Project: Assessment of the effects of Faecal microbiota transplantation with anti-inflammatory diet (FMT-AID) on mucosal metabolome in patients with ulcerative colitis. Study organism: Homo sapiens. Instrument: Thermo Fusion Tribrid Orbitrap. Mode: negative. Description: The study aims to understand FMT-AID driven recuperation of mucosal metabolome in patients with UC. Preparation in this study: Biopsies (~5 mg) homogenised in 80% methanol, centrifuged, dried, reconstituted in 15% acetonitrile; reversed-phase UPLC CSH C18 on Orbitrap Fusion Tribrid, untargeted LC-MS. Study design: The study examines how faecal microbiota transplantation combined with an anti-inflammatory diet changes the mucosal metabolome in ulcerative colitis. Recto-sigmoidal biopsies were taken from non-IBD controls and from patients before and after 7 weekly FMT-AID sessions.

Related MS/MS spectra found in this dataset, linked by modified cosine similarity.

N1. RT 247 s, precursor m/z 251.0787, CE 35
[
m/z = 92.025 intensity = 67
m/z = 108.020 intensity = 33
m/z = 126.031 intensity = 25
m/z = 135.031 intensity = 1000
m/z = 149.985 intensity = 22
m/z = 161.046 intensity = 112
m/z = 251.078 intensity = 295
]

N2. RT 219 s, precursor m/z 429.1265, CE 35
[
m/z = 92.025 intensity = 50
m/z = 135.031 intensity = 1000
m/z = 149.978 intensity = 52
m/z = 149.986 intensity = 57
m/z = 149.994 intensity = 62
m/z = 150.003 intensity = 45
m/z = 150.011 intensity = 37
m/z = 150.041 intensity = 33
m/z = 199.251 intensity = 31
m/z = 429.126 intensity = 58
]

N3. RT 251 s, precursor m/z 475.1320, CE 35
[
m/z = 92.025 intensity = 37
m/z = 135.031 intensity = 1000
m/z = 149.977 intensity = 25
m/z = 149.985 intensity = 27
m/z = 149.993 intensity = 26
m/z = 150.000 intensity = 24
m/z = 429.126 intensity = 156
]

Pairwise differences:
N1 to N3: +224.053, +C7H12O8
N1 to N2: +178.048, +C6H10O6

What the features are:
N1: Deoxyinosine, C10H12N4O4, [M-H]-, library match (level 2). SMILES O=c1[nH]cnc2c1ncn2C1CC(O)C(CO)O1. Compound class: Nucleosides, nucleotides, and analogues > Purine nucleosides.
N3: Ion formula C17H23N4O12-; adduct and structure open. Likely class: Purine nucleosides.
N2: Fragments: 135.031 C5H3N4O-, 92.025 C4H2N3-. C16H21N4O10-; most likely C16H22N4O10 as [M-H]-. No structure assigned. Likely class: Purine nucleosides. Estimated probability 0.96.
